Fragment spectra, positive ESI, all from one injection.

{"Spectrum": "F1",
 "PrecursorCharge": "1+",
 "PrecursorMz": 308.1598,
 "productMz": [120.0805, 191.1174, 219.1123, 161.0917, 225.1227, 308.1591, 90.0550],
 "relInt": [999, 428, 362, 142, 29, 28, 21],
 "label": ["C8H10N+", "C11H15N2O+", "C12H15N2O2+", "C6H13N2O3+", "", "C15H22N3O4+ (precursor)", ""]}
Result: Likely formula C15H21N3O4 ([M+H]+, ion C15H22N3O4+). Class: Polypeptides. Estimated probability 0.98. Retention 6.2 min.
Possible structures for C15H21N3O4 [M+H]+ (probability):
- Phe-Ala-Ala, CC(NC(=O)C(C)NC(=O)C(N)Cc1ccccc1)C(=O)O (0.45)
- H-Ala-Phe-Ala-OH, CC(N)C(=O)NC(Cc1ccccc1)C(=O)NC(C)C(=O)O (0.04)
- none of these (0.51)

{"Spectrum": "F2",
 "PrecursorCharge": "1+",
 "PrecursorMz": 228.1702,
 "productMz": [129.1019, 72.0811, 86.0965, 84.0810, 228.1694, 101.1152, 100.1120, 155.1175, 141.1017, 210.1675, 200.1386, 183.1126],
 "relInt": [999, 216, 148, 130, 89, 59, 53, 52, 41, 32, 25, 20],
 "label": ["C6H13N2O+", "C4H10N+", "C5H12N+", "C5H10N+", "C11H22N3O2+ (precursor)", "", "C6H14N+", "C8H15N2O+", "C7H13N2O+", "", "", ""]}
Result: Composition C11H22N3O2+; not identified further. Class: Carboxylic acids and derivatives. Estimated probability 0.96. Retention 6.2 min.

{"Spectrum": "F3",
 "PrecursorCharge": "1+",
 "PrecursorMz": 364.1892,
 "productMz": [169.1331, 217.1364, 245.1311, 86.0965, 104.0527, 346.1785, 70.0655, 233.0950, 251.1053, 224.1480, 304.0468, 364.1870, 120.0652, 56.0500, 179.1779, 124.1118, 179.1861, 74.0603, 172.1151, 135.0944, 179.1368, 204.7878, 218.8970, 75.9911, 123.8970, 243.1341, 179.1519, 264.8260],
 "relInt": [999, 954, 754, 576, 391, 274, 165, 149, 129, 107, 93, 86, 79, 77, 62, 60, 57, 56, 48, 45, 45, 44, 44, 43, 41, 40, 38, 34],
 "label": ["C9H17N2O+", "C10H21N2OS+", "C11H21N2O2S+", "C5H12N+", "C4H10NS+", "C15H28N3O4S+", "C4H8N+", "C9H17N2O3S+", "C9H19N2O4S+", "C9H22NO5+", "", "C15H30N3O5S+ (precursor)", "C4H10NO3+", "C3H6N+", "", "C8H14N+", "", "C3H8NO+", "C9H18NS+", "C5H15N2S+", "", "", "", "", "", "", "", ""]}
Result: Likely formula C15H29N3O5S ([M+H]+, ion C15H30N3O5S+). Estimated probability 0.98. Retention 6.2 min.

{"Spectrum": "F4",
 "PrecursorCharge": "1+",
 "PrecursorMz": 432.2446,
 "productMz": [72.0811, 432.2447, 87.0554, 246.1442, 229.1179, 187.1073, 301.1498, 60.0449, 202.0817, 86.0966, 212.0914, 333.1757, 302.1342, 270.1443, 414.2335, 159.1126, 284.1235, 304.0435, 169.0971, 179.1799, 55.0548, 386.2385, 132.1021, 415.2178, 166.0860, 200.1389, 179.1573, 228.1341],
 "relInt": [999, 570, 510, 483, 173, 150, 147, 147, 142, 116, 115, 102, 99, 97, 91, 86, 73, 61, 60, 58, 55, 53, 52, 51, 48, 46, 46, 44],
 "label": ["C4H10N+", "C18H34N5O7+ (precursor)", "C3H7N2O+", "C10H20N3O4+", "C10H17N2O4+", "C8H15N2O3+", "C12H21N4O5+", "C2H6NO+", "C7H12N3O4+", "C5H12N+", "C10H14NO4+", "C13H25N4O6+", "C12H20N3O6+", "C12H20N3O4+", "C18H32N5O6+", "C7H15N2O2+", "C12H18N3O5+", "", "C8H13N2O2+", "C13H23+", "C4H7+", "C17H32N5O5+", "C6H14NO2+", "C18H31N4O7+", "C9H12NO2+", "C9H18N3O2+", "", "C10H18N3O3+"]}
Result: Likely formula C18H33N5O7 ([M+H]+, ion C18H34N5O7+). Estimated probability 0.99. Retention 6.2 min.
Possible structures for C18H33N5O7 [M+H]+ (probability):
- CC(C)CC(NC(=O)C(CC(N)=O)NC(=O)C(CO)NC(=O)C(N)C(C)C)C(=O)O (in silico) (0.09)
- CCC(C)C(NC(=O)C(CC(N)=O)NC(=O)C(CO)NC(=O)C(N)C(C)C)C(=O)O (in silico) (0.06)
- none of these (0.85)

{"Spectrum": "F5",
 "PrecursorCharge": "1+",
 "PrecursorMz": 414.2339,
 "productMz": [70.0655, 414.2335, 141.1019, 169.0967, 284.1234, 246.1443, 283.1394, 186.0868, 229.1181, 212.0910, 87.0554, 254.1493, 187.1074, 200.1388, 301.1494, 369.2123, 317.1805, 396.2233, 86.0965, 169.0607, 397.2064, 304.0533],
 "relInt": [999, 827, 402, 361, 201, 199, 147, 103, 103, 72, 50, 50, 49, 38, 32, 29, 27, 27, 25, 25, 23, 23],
 "label": ["C4H8N+", "C18H32N5O6+ (precursor)", "C7H13N2O+", "C8H13N2O2+", "C12H18N3O5+", "C10H20N3O4+", "C12H19N4O4+", "C7H12N3O3+", "C10H17N2O4+", "C10H14NO4+", "C3H7N2O+", "C12H20N3O3+", "C8H15N2O3+", "", "", "", "", "", "", "", "", ""]}
Result: Likely formula C18H31N5O6 ([M+H]+, ion C18H32N5O6+). Class: Polypeptides. Estimated probability 1.00. Retention 6.2 min.
Possible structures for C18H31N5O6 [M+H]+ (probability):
- CCC(C)C(NC(=O)C(CC(N)=O)NC(=O)C(C)NC(=O)C1CCCN1)C(=O)O (in silico) (0.13)
- CC(C)CC(NC(=O)C(CC(N)=O)NC(=O)C(C)NC(=O)C1CCCN1)C(=O)O (in silico) (0.10)
- none of these (0.77)

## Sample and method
Method: positive ionization, MS/MS, C18 HPLC-HRMS
Run type: pooled QC
Data set: Comparative metabolomics with Metaboseek reveals functions of peroxisomal alpha-oxidation in C. elegans
